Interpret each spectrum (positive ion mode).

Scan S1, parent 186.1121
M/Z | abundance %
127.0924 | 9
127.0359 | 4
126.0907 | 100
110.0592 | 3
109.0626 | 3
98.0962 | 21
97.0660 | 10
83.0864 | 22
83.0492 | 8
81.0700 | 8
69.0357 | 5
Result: Likely formula C9H15NO3 ([M+H]+, ion C9H16NO3+). Elutes at 3.6 min.
Peaks:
  m/z 81.0700 C6H9+
  m/z 83.0492 C5H7O+
  m/z 83.0864 C6H11+
  m/z 97.0660 C6H9O+ (loss of C3H7NO2)
  m/z 98.0962 C6H12N+ (loss of C3H4O3)
  m/z 126.0907 C7H12NO+ (loss of C2H4O2)

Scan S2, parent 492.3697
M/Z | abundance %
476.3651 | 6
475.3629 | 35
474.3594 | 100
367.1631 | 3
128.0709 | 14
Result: Likely formula C29H49NO5 ([M+H]+, ion C29H50NO5+). Likely class: Steroids and steroid derivatives. Elutes at 4.5 min.
Peaks:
  m/z 128.0709 C6H10NO2+
  m/z 474.3594 C29H48NO4+ (loss of H2O)

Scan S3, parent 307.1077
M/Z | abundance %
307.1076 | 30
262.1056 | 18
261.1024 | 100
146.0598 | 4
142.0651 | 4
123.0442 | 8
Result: Likely formula C18H14N2O3 ([M+H]+, ion C18H15N2O3+). Elutes at 4.0 min.
Peaks:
  m/z 123.0442 C7H7O2+
  m/z 261.1024 C17H13N2O+ (loss of CH2O2)
  m/z 307.1076 precursor

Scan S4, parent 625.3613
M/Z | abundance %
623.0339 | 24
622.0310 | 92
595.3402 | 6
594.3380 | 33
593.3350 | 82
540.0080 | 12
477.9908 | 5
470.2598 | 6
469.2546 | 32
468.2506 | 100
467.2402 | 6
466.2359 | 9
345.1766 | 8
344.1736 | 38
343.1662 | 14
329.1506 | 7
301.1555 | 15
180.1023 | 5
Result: Likely formula C34H48N4O7 ([M+H]+, ion C34H49N4O7+). Likely class: Tetrapyrroles and derivatives. Elutes at 4.8 min.
Peaks:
  m/z 180.1023 C10H14NO2+
  m/z 301.1555 C17H21N2O3+
  m/z 329.1506 C18H21N2O4+
  m/z 467.2402 C28H35O6+
  m/z 593.3350 C33H45N4O6+ (loss of CH4O)

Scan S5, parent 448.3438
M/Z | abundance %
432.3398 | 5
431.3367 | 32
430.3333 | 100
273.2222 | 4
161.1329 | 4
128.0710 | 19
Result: Composition C27H46NO4+; not identified further. Likely class: Steroids and steroid derivatives. Elutes at 4.7 min.
Peaks:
  m/z 128.0710 C6H10NO2+
  m/z 430.3333 C27H44NO3+ (loss of H2O)

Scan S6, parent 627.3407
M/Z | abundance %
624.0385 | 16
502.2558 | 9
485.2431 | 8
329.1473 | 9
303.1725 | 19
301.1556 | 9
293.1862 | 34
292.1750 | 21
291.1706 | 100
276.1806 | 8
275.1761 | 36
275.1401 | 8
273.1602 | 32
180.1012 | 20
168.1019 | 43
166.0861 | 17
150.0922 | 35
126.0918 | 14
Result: Likely formula C33H46N4O8 ([M+H]+, ion C33H47N4O8+). Likely class: Tetrapyrroles and derivatives. Elutes at 5.0 min.
Peaks:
  m/z 126.0918 C7H12NO+
  m/z 150.0922 C9H12NO+
  m/z 166.0861 C9H12NO2+
  m/z 168.1019 C9H14NO2+
  m/z 273.1602 C16H21N2O2+
  m/z 275.1401 C15H19N2O3+
  m/z 275.1761 C16H23N2O2+
  m/z 301.1556 C17H21N2O3+

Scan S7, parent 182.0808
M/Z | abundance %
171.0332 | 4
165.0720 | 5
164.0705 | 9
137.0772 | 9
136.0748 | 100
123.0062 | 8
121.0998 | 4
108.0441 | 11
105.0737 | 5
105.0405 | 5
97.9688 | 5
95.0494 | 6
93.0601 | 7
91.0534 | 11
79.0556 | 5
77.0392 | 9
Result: Composition C9H12NO3+; not identified further. Elutes at 3.8 min.
Peaks:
  m/z 77.0392 C6H5+
  m/z 79.0556 C6H7+
  m/z 91.0534 C7H7+ (loss of C2H5NO3)
  m/z 95.0494 C6H7O+ (loss of C3H5NO2)
  m/z 108.0441 C6H6NO+ (loss of C3H6O2)
  m/z 136.0748 C8H10NO+ (loss of CH2O2)
  m/z 164.0705 C9H10NO2+ (loss of H2O)

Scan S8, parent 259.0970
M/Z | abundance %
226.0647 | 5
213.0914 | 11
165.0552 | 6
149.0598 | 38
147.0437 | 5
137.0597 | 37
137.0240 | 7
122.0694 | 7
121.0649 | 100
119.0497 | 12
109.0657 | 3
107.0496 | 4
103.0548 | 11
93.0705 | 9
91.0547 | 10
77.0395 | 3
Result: [M+H]+ of C15H14O4: O-Desmethylangolensin, CC(C(=O)c1ccc(O)cc1O)c1ccc(O)cc1. Likely class: Stilbenes. Elutes at 5.3 min.
Peaks:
  m/z 91.0547 C7H7+ benzyl/tropylium
  m/z 93.0705 C7H9+
  m/z 103.0548 C8H7+
  m/z 107.0496 C7H7O+
  m/z 119.0497 C8H7O+
  m/z 121.0649 C8H9O+
  m/z 137.0240 C7H5O3+
  m/z 137.0597 C8H9O2+
  m/z 147.0437 C9H7O2+
  m/z 149.0598 C9H9O2+
  m/z 165.0552 C9H9O3+ (loss of C6H6O)
  m/z 213.0914 C14H13O2+ (loss of CH2O2)
Chance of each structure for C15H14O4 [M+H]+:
  O-Desmethylangolensin, CC(C(=O)c1ccc(O)cc1O)c1ccc(O)cc1 (0.92)
  something else (0.08)

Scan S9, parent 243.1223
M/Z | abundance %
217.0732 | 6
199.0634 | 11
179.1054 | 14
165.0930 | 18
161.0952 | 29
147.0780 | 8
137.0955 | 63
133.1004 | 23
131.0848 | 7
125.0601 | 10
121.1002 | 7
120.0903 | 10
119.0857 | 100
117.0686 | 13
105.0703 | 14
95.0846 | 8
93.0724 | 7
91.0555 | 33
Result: Likely formula C12H18O5 ([M+H]+, ion C12H19O5+). Elutes at 3.7 min.
Peaks:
  m/z 91.0555 C7H7+
  m/z 95.0846 C7H11+
  m/z 105.0703 C8H9+
  m/z 117.0686 C9H9+
  m/z 119.0857 C9H11+
  m/z 121.1002 C9H13+
  m/z 125.0601 C7H9O2+
  m/z 131.0848 C10H11+
  m/z 133.1004 C10H13+
  m/z 137.0955 C9H13O+
  m/z 161.0952 C11H13O+ (loss of CH6O4)
  m/z 165.0930 C10H13O2+ (loss of C2H6O3)
  m/z 179.1054 C11H15O2+ (loss of CH2O2 + H2O)

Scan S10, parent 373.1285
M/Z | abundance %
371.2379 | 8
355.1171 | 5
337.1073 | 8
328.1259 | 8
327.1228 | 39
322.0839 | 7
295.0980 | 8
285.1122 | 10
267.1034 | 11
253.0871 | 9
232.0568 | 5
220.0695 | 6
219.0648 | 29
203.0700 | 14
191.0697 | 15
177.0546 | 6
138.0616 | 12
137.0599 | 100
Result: Likely formula C20H20O7 ([M+H]+, ion C20H21O7+). Elutes at 4.4 min.
Peaks:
  m/z 137.0599 C8H9O2+
  m/z 177.0546 C10H9O3+
  m/z 191.0697 C11H11O3+
  m/z 203.0700 C12H11O3+
  m/z 219.0648 C12H11O4+
  m/z 253.0871 C16H13O3+
  m/z 267.1034 C17H15O3+
  m/z 285.1122 C17H17O4+ (loss of C3H4O3)
  m/z 295.0980 C18H15O4+ (loss of C2H6O3)
  m/z 327.1228 C19H19O5+ (loss of CH2O2)
  m/z 337.1073 C20H17O5+ (loss of 2 H2O)
  m/z 355.1171 C20H19O6+ (loss of H2O)

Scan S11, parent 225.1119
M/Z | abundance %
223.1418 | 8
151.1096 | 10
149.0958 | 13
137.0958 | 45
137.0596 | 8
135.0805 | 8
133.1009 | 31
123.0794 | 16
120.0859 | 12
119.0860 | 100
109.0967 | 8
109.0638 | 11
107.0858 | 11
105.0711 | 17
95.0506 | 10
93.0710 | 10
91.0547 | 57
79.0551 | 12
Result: Composition C12H17O4+; not identified further. Elutes at 3.6 min.
Peaks:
  m/z 79.0551 C6H7+
  m/z 91.0547 C7H7+
  m/z 93.0710 C7H9+
  m/z 95.0506 C6H7O+
  m/z 105.0711 C8H9+
  m/z 107.0858 C8H11+
  m/z 109.0638 C7H9O+
  m/z 119.0860 C9H11+
  m/z 123.0794 C8H11O+
  m/z 133.1009 C10H13+ (loss of C2H4O4)
  m/z 135.0805 C9H11O+ (loss of C3H6O3)
  m/z 137.0596 C8H9O2+ (loss of C4H8O2)
  m/z 137.0958 C9H13O+ (loss of C3H4O3)
  m/z 149.0958 C10H13O+ (loss of C2H4O3)

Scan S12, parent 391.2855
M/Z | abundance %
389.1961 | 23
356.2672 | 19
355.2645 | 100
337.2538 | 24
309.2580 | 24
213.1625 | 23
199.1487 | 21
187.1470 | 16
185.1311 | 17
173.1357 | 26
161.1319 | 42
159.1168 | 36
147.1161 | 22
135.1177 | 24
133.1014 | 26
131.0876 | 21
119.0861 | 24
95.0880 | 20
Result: Composition C24H39O4+; not identified further. Likely class: Steroids and steroid derivatives. Elutes at 5.2 min.
Peaks:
  m/z 119.0861 C9H11+
  m/z 131.0876 C10H11+
  m/z 133.1014 C10H13+
  m/z 135.1177 C10H15+
  m/z 147.1161 C11H15+
  m/z 159.1168 C12H15+
  m/z 161.1319 C12H17+
  m/z 185.1311 C14H17+
  m/z 187.1470 C14H19+
  m/z 199.1487 C15H19+
  m/z 213.1625 C16H21+
  m/z 309.2580 C23H33+ (loss of CH6O4)
  m/z 337.2538 C24H33O+ (loss of 3 H2O)
  m/z 355.2645 C24H35O2+ (loss of 2 H2O)

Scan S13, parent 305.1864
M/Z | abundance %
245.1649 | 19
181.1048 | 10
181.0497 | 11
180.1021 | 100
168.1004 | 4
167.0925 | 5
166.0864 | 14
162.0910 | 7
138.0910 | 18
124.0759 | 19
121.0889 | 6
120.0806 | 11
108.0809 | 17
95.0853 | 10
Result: Composition C17H25N2O3+; not identified further. Elutes at 4.3 min.
Peaks:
  m/z 95.0853 C7H11+
  m/z 108.0809 C7H10N+
  m/z 120.0806 C8H10N+
  m/z 124.0759 C7H10NO+
  m/z 138.0910 C8H12NO+
  m/z 162.0910 C10H12NO+
  m/z 166.0864 C9H12NO2+
  m/z 180.1021 C10H14NO2+
  m/z 245.1649 C15H21N2O+ (loss of C2H4O2)

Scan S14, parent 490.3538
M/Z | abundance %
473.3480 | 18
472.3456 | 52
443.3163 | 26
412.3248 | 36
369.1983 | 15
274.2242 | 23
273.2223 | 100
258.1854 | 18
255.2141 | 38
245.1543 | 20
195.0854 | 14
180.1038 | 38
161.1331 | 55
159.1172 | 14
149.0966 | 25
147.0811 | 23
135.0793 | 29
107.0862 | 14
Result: Composition C29H48NO5+; not identified further. Likely class: Steroids and steroid derivatives. Elutes at 5.0 min.
Peaks:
  m/z 107.0862 C8H11+
  m/z 135.0793 C9H11O+
  m/z 147.0811 C10H11O+
  m/z 149.0966 C10H13O+
  m/z 159.1172 C12H15+
  m/z 161.1331 C12H17+
  m/z 180.1038 C10H14NO2+
  m/z 245.1543 C16H21O2+
  m/z 255.2141 C19H27+
  m/z 258.1854 C17H24NO+
  m/z 273.2223 C19H29O+
  m/z 412.3248 C27H42NO2+ (loss of C2H6O3)
  m/z 443.3163 C28H43O4+ (loss of CH5NO)
  m/z 472.3456 C29H46NO4+ (loss of H2O)

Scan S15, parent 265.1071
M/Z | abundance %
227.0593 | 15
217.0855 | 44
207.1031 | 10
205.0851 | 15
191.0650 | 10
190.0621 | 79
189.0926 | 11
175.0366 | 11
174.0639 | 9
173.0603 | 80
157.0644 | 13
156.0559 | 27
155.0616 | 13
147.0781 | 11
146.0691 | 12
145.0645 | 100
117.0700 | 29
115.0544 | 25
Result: Composition C14H17O5+; not identified further. Elutes at 4.1 min.
Peaks:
  m/z 115.0544 C9H7+
  m/z 117.0700 C9H9+
  m/z 145.0645 C10H9O+
  m/z 157.0644 C11H9O+
  m/z 173.0603 C11H9O2+ (loss of C3H8O3)
  m/z 189.0926 C12H13O2+ (loss of C2H4O3)
  m/z 205.0851 C12H13O3+ (loss of C2H4O2)
  m/z 207.1031 C12H15O3+ (loss of C2H2O2)
  m/z 217.0855 C13H13O3+ (loss of CH4O2)
Chance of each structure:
  COC(=O)C=CC=Cc1cc(OC)c(O)c(OC)c1 as [M+H]+ (0.06)
  COc1cc(C2OCC3C(O)OCC23)cc(OC)c1O as [M+H-H2O]+ (0.05)
  something else (0.89)

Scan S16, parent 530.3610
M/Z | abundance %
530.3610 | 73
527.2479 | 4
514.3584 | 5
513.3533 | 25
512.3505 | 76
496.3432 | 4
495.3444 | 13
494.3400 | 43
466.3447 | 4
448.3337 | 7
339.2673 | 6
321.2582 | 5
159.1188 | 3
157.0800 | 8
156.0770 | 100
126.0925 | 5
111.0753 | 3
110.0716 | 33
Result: Level 2: His-DCA | C30H47N3O5 | [M+H]+ | CC(CCC(=O)NC(Cc1c[nH]cn1)C(=O)O)C1CCC2C3CCC4CC(O)CCC4(C)C3CC(O)C12C The isomer His-CDCA (CC(CCC(=O)NC(Cc1c[nH]cn1)C(=O)O)C1CCC2C3C(O)CC4CC(O)CCC4(C)C3CCC12C) fits about as well. Elutes at 5.3 min.
Peaks:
  m/z 110.0716 C5H8N3+
  m/z 156.0770 C6H10N3O2+
  m/z 159.1188 C12H15+
  m/z 448.3337 C29H42N3O+ (loss of CH6O4)
  m/z 466.3447 C29H44N3O2+ (loss of CH2O2 + H2O)
  m/z 494.3400 C30H44N3O3+ (loss of 2 H2O)
  m/z 512.3505 C30H46N3O4+ (loss of H2O)
  m/z 530.3610 precursor

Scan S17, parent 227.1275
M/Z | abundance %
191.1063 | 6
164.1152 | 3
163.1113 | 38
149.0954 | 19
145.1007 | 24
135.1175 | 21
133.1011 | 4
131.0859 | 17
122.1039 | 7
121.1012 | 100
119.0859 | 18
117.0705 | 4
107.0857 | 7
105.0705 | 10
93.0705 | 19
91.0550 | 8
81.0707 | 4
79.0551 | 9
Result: Likely formula C12H18O4 ([M+H]+, ion C12H19O4+). Elutes at 3.6 min.
Peaks:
  m/z 79.0551 C6H7+
  m/z 81.0707 C6H9+
  m/z 91.0550 C7H7+
  m/z 93.0705 C7H9+
  m/z 105.0705 C8H9+
  m/z 107.0857 C8H11+
  m/z 117.0705 C9H9+
  m/z 119.0859 C9H11+
  m/z 121.1012 C9H13+
  m/z 131.0859 C10H11+ (loss of C2H8O4)
  m/z 133.1011 C10H13+ (loss of C2H6O4)
  m/z 135.1175 C10H15+ (loss of C2H4O4)
  m/z 145.1007 C11H13+ (loss of CH6O4)
  m/z 149.0954 C10H13O+ (loss of C2H6O3)
  m/z 163.1113 C11H15O+ (loss of CH2O2 + H2O)
  m/z 191.1063 C12H15O2+ (loss of 2 H2O)
Chance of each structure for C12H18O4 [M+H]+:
  12-hydroxyjasmonic acid, O=C(O)CC1CCC(=O)C1CC=CCCO (0.16)
  5-[4-(5-oxooxolan-2-yl)butyl]oxolan-2-one, O=C1CCC(CCCCC2CCC(=O)O2)O1 (0.10)
  3-(2-oxo-1-oxaspiro[4.5]decan-4-yl)propanoic acid, O=C(O)CCC1CC(=O)OC12CCCCC2 (0.03)
  something else (0.71)

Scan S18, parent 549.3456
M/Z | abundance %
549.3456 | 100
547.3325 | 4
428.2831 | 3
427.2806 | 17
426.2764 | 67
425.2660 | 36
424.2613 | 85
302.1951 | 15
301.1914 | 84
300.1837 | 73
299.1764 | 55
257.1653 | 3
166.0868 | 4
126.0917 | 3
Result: Likely formula C32H44N4O4 ([M+H]+, ion C32H45N4O4+). Likely class: Tetrapyrroles and derivatives. Elutes at 5.1 min.
Peaks:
  m/z 166.0868 C9H12NO2+
  m/z 299.1764 C18H23N2O2+
  m/z 549.3456 precursor

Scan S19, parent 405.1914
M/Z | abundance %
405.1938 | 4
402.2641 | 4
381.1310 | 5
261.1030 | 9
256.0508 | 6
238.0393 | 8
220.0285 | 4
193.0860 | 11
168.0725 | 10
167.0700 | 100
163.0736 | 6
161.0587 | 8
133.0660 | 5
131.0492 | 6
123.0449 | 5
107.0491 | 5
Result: Composition C22H29O7+; not identified further. Elutes at 4.0 min.
Peaks:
  m/z 107.0491 C7H7O+
  m/z 123.0449 C7H7O2+
  m/z 131.0492 C9H7O+
  m/z 133.0660 C9H9O+
  m/z 161.0587 C10H9O2+
  m/z 167.0700 C9H11O3+
  m/z 193.0860 C11H13O3+
  m/z 405.1938 precursor

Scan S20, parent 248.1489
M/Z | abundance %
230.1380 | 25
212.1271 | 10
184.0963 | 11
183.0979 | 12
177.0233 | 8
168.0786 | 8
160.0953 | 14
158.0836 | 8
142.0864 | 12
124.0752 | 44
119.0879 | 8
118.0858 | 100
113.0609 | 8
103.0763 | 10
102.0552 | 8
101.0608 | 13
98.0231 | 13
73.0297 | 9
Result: Likely formula C11H21NO5 ([M+H]+, ion C11H22NO5+). Elutes at 3.5 min.
Peaks:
  m/z 73.0297 C3H5O2+
  m/z 98.0231 C4H4NO2+
  m/z 101.0608 C5H9O2+
  m/z 102.0552 C4H8NO2+
  m/z 103.0763 C5H11O2+
  m/z 113.0609 C6H9O2+
  m/z 118.0858 C5H12NO2+
  m/z 124.0752 C7H10NO+
  m/z 142.0864 C7H12NO2+
  m/z 184.0963 C9H14NO3+ (loss of C2H8O2)
  m/z 212.1271 C11H18NO3+ (loss of 2 H2O)
  m/z 230.1380 C11H20NO4+ (loss of H2O)
Chance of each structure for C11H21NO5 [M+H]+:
  CC(C)(CO)C(O)C(=O)NCCC(=O)CCO (0.23)
  CCOC(=O)CCNC(=O)C(O)C(C)(C)CO (0.19)
  CC(O)C(=O)CCNC(=O)C(O)C(C)(C)CO (0.04)
  something else (0.54)

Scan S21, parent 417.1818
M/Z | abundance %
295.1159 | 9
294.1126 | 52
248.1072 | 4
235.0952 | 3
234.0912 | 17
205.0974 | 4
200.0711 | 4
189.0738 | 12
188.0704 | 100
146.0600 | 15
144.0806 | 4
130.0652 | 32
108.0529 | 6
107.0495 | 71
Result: Likely formula C25H24N2O4 ([M+H]+, ion C25H25N2O4+). Elutes at 4.4 min.
Peaks:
  m/z 107.0495 C7H7O+
  m/z 130.0652 C9H8N+
  m/z 144.0806 C10H10N+
  m/z 146.0600 C9H8NO+
  m/z 188.0704 C11H10NO2+
  m/z 234.0912 C16H12NO+
  m/z 248.1072 C17H14NO+
  m/z 294.1126 C18H16NO3+

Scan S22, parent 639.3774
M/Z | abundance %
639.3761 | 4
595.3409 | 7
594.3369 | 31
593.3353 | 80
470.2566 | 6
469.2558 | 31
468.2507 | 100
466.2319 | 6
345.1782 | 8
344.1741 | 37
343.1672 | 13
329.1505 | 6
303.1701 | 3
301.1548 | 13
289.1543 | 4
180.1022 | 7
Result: Likely formula C35H50N4O7 ([M+H]+, ion C35H51N4O7+). Likely class: Tetrapyrroles and derivatives. Elutes at 4.8 min.
Peaks:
  m/z 180.1022 C10H14NO2+
  m/z 329.1505 C18H21N2O4+
  m/z 466.2319 C26H32N3O5+
  m/z 468.2507 C26H34N3O5+
  m/z 593.3353 C33H45N4O6+ (loss of C2H6O)
  m/z 639.3761 precursor

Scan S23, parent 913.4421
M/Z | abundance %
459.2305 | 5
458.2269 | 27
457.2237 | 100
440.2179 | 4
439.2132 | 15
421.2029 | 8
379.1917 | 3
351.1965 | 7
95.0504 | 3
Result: Composition C52H65O14+; not identified further. Elutes at 5.0 min.
Peaks:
  m/z 351.1965 C23H27O3+
  m/z 421.2029 C26H29O5+
  m/z 439.2132 C26H31O6+
  m/z 457.2237 C26H33O7+

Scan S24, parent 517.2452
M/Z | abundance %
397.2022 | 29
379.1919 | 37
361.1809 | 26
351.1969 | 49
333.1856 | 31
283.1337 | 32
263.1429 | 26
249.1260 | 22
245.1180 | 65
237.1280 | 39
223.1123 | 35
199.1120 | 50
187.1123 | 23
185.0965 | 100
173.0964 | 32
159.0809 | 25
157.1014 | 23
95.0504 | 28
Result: Likely formula C28H36O9 ([M+H]+, ion C28H37O9+). Elutes at 5.4 min.
Peaks:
  m/z 95.0504 C6H7O+
  m/z 157.1014 C12H13+
  m/z 159.0809 C11H11O+
  m/z 173.0964 C12H13O+
  m/z 185.0965 C13H13O+
  m/z 187.1123 C13H15O+
  m/z 199.1120 C14H15O+
  m/z 223.1123 C16H15O+
  m/z 237.1280 C17H17O+
  m/z 245.1180 C15H17O3+
  m/z 249.1260 C18H17O+
  m/z 263.1429 C19H19O+
  m/z 283.1337 C18H19O3+
  m/z 333.1856 C23H25O2+
  m/z 351.1969 C23H27O3+
  m/z 379.1919 C24H27O4+
  m/z 397.2022 C24H29O5+

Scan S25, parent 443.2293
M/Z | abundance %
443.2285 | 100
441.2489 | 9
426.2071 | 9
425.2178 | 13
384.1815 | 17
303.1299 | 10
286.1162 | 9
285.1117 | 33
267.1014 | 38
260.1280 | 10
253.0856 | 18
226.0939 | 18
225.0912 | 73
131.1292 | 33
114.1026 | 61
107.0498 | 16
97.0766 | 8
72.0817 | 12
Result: Likely formula C23H30N4O5 ([M+H]+, ion C23H31N4O5+). Elutes at 4.0 min.
Peaks:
  m/z 72.0817 C4H10N+
  m/z 97.0766 C5H9N2+
  m/z 107.0498 C7H7O+
  m/z 114.1026 C5H12N3+
  m/z 131.1292 C5H15N4+
  m/z 225.0912 C15H13O2+
  m/z 285.1117 C17H17O4+
  m/z 384.1815 C22H26NO5+ (loss of CH5N3)
  m/z 425.2178 C23H29N4O4+ (loss of H2O)
  m/z 426.2071 C23H28N3O5+ (loss of NH3)
  m/z 443.2285 precursor

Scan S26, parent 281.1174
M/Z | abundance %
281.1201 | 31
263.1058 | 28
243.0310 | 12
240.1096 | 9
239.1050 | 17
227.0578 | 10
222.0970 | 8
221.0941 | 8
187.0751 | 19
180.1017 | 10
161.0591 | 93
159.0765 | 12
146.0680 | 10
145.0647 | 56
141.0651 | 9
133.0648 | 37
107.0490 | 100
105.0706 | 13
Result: Composition C18H17O3+; not identified further. Elutes at 4.1 min.
Peaks:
  m/z 105.0706 C8H9+
  m/z 107.0490 C7H7O+
  m/z 133.0648 C9H9O+
  m/z 145.0647 C10H9O+
  m/z 161.0591 C10H9O2+
  m/z 187.0751 C12H11O2+ (loss of C6H6O)
  m/z 239.1050 C16H15O2+ (loss of C2H2O)
  m/z 263.1058 C18H15O2+ (loss of H2O)
  m/z 281.1201 precursor
Chance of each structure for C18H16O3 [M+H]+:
  CC1c2cc(C=CC=O)ccc2OC1c1ccc(O)cc1 (0.39)
  Oc1ccc(C2Oc3ccc(O)cc3C3=CCCC32)cc1 (0.05)
  something else (0.56)

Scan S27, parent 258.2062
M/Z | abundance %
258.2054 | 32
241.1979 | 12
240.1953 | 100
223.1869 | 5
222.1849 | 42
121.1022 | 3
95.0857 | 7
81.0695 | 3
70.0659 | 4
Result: Level 3: related to the [M+H]+ ion of swainsonine, OC1CN2CCCC(O)C2C1O, with +C6H12 (+84.0939 Da). Formula C14H27NO3, [M+H]+. Treat the relationship as a lead only. Elutes at 3.6 min.
Peaks:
  m/z 70.0659 C4H8N+
  m/z 81.0695 C6H9+
  m/z 222.1849 C14H24NO+ (loss of 2 H2O)
  m/z 240.1953 C14H26NO2+ (loss of H2O)
  m/z 258.2054 precursor

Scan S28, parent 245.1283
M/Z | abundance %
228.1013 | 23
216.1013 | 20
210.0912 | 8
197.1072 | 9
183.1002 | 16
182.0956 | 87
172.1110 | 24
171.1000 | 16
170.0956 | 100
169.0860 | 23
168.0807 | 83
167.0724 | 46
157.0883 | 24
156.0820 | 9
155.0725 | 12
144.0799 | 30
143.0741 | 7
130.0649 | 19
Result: Likely formula C14H16N2O2 ([M+H]+, ion C14H17N2O2+). Elutes at 3.5 min.
Peaks:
  m/z 130.0649 C9H8N+
  m/z 144.0799 C10H10N+
  m/z 156.0820 C11H10N+ (loss of C3H7NO2)
  m/z 168.0807 C12H10N+ (loss of C2H7NO2)
  m/z 170.0956 C12H12N+ (loss of C2H5NO2)
  m/z 172.1110 C12H14N+ (loss of C2H3NO2)
  m/z 182.0956 C13H12N+ (loss of CH5NO2)
  m/z 197.1072 C13H13N2+ (loss of CH4O2)
  m/z 210.0912 C14H12NO+ (loss of H2O + NH3)
  m/z 216.1013 C13H14NO2+ (loss of CH3N)
  m/z 228.1013 C14H14NO2+ (loss of NH3)
Chance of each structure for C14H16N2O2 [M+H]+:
  CC1(C)NC(C(=O)O)Cc2c1[nH]c1ccccc21 (0.19)
  CCC1NC(C(=O)O)Cc2c1[nH]c1ccccc21 (0.18)
  something else (0.63)

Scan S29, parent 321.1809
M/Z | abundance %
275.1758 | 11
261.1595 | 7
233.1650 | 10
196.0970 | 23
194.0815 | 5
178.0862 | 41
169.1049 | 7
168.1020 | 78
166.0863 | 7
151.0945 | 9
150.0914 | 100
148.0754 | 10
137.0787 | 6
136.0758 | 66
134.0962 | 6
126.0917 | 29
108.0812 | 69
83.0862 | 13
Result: Likely formula C17H24N2O4 ([M+H]+, ion C17H25N2O4+). Elutes at 4.5 min.
Peaks:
  m/z 83.0862 C6H11+
  m/z 108.0812 C7H10N+
  m/z 126.0917 C7H12NO+
  m/z 134.0962 C9H12N+
  m/z 136.0758 C8H10NO+
  m/z 148.0754 C9H10NO+
  m/z 150.0914 C9H12NO+
  m/z 166.0863 C9H12NO2+
  m/z 168.1020 C9H14NO2+
  m/z 178.0862 C10H12NO2+
  m/z 194.0815 C10H12NO3+
  m/z 196.0970 C10H14NO3+
  m/z 233.1650 C14H21N2O+ (loss of C3H4O3)
  m/z 261.1595 C15H21N2O2+ (loss of C2H4O2)
  m/z 275.1758 C16H23N2O2+ (loss of CH2O2)

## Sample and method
Species: Homo sapiens
Acquired on: maXis
Preparation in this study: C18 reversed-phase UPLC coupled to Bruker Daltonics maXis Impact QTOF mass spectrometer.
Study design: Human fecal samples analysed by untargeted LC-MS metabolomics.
Method: C18 reversed-phase UPLC, Bruker maXis Impact QTOF
Material: feces
Data set: ONR - Human- QTOF
Accession: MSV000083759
